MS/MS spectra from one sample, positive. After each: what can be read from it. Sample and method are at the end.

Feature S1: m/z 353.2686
353.2682; 1.000 [C21H37O4+ precursor] / 261.2211; 0.990 [C18H29O+ loss of C3H8O3] / 243.2102; 0.238 [C18H27+] / 95.0860; 0.194 [C7H11+] / 109.1012; 0.172 [C8H13+] / 81.0702; 0.156 [C6H9+] / 123.1169; 0.139 [C9H15+] / 121.1011; 0.127 [C9H13+] / 335.2575; 0.118 [C21H35O3+ loss of H2O] / 135.1166; 0.116 [C10H15+] / 149.1326; 0.102 [C11H17+] / 107.0856; 0.097 [C8H11+] / 67.0549; 0.092 [C5H7+] / 147.1172; 0.092 [C11H15+] / 97.0023; 0.091 / 173.1322; 0.085 [C13H17+] / 163.1482; 0.083 [C12H19+] / 159.1172; 0.071 [C12H15+]
Annotation: The ion is C21H37O4+. It comes off at 831 s.

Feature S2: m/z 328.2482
293.2107; 1.000 [C18H29O3+ loss of H2O + NH3] / 311.2213; 0.516 [C18H31O4+ loss of NH3] / 275.2002; 0.433 [C18H27O2+ loss of 2 H2O + NH3] / 125.0960; 0.215 [C8H13O+] / 189.1122; 0.115 [C9H17O4+] / 95.0859; 0.098 [C7H11+] / 264.8721; 0.097 / 74.0605; 0.093 / 282.8832; 0.075 / 139.1117; 0.073 [C9H15O+] / 203.1275; 0.069 [C10H19O4+] / 89.0599; 0.067 / 109.1013; 0.061 [C8H13+] / 223.1333; 0.057 / 107.0855; 0.056 [C8H11+] / 97.1016; 0.051 [C7H13+] / 81.0703; 0.047 [C6H9+] / 121.1014; 0.046 [C9H13+]
Annotation: The ion is C18H34NO4+. It comes off at 857 s.

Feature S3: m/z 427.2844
267.1741; 1.000 [C19H23O+] / 427.2838; 0.510 [C27H39O4+ precursor] / 409.2734; 0.240 [C27H37O3+ loss of H2O] / 239.1792; 0.084 [C18H23+] / 351.2319; 0.049 [C24H31O2+ loss of C3H8O2] / 249.1633; 0.038 / 143.1068; 0.031 / 391.2609; 0.028 / 67.9038; 0.023 / 173.0963; 0.020
Annotation: The ion is C27H39O4+. It comes off at 838 s.

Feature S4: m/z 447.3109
447.3102; 1.000 [C27H43O5+ precursor] / 429.3003; 0.654 [C27H41O4+ loss of H2O] / 287.2005; 0.581 [C19H27O2+] / 269.1897; 0.547 [C19H25O+] / 251.1783; 0.124 / 371.2571; 0.094 [C24H35O3+ loss of C3H8O2] / 109.1016; 0.064 [C8H13+] / 155.0857; 0.044 [C12H11+] / 113.0599; 0.044 [C6H9O2+] / 96.9962; 0.039 / 173.0958; 0.036 [C12H13O+] / 147.1169; 0.034 [C11H15+] / 85.0652; 0.027 [C5H9O+] / 121.1010; 0.027 [C9H13+] / 427.9033; 0.026 / 248.8608; 0.022
Annotation: The ion is C27H43O5+. It comes off at 850 s.

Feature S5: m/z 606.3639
427.2839; 1.000 [C27H39O4+] / 267.1742; 0.448 [C19H23O+] / 409.2737; 0.153 [C27H37O3+] / 351.2321; 0.028 / 143.1069; 0.022
Annotation: C33H52NO9+; most likely C33H48O9 as [M+NH4]+. No structure assigned. It comes off at 839 s.

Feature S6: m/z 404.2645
295.2266; 1.000 [C18H31O3+] / 277.2159; 0.656 [C18H29O2+] / 139.1117; 0.148 [C9H15O+] / 341.2312; 0.137 / 99.0808; 0.130 [C6H11O+] / 323.2225; 0.077 [C19H31O4+ loss of CH7NO3] / 67.9742; 0.076 / 369.2262; 0.068 [C20H33O6+ loss of H2O + NH3] / 387.2369; 0.066 [C20H35O7+ loss of NH3] / 151.1119; 0.065 [C10H15O+] / 71.0860; 0.052 [C5H11+] / 259.2062; 0.044 [C18H27O+] / 163.1112; 0.041 [C11H15O+] / 179.1430; 0.032 / 161.1323; 0.030 / 121.1009; 0.029 / 95.0856; 0.025 / 109.1016; 0.025
Annotation: C20H38NO7+; most likely C20H34O7 as [M+NH4]+. No structure assigned. It comes off at 855 s.

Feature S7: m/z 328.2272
328.2271; 1.000 [C21H30NO2+ precursor] / 121.0649; 0.608 [C8H9O+] / 138.0912; 0.366 [C8H12NO+] / 149.1323; 0.266 [C11H17+] / 191.1428; 0.213 [C13H19O+] / 93.0700; 0.123 [C7H9+] / 109.1013; 0.110 [C8H13+] / 107.0860; 0.105 [C8H11+] / 164.0710; 0.101 [C9H10NO2+] / 95.0858; 0.095 [C7H11+] / 264.8734; 0.094 / 173.1325; 0.092 [C13H17+] / 282.8836; 0.077 / 81.0703; 0.060 [C6H9+] / 67.0548; 0.059 [C5H7+] / 220.1338; 0.050 [C13H18NO2+] / 121.1013; 0.044 [C9H13+] / 287.8900; 0.043
Annotation: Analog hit: FA 16:3 amide of tyramine | [M+H]+ | delta -42.0470 | -C3H6. Formula C21H29NO2, [M+H]+. Treat the relationship as a lead only. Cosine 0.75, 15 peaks. It comes off at 830 s.

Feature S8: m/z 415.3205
271.2053; 1.000 [C19H27O+] / 415.3203; 0.948 [C27H43O3+ precursor] / 253.1948; 0.306 [C19H25+] / 125.0961; 0.185 [C8H13O+] / 69.0704; 0.099 / 157.1011; 0.062 [C12H13+] / 121.1013; 0.061 [C9H13+] / 107.0859; 0.048 [C8H11+] / 159.1166; 0.047 [C12H15+] / 147.1167; 0.047 [C11H15+] / 97.0651; 0.038 / 127.1118; 0.038 / 115.0755; 0.037 [C6H11O2+] / 397.3098; 0.034 / 109.1013; 0.034 [C8H13+] / 283.2418; 0.030 [C21H31+] / 133.1012; 0.028 [C10H13+] / 175.1117; 0.026 [C12H15O+]
Annotation: Neutral formula C27H42O3 ([M+H]+); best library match diosgenin, SMILES C12CC=C3CC(O)CCC3(C)C1CCC1(C)C2CC2OC3(CCC(C)CO3)C(C)C21. It comes off at 841 s.

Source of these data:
Organism or sample type: Solanum pseudoquina
Mass spectrometer: Q Exactive Plus
Preparation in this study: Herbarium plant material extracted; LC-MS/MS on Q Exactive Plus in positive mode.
Method: positive mode, Q Exactive Plus
Material: herbarium plant specimen
Title: RFA Herbarium Solanum samples 2018
Keywords: Solanum, Herbarium
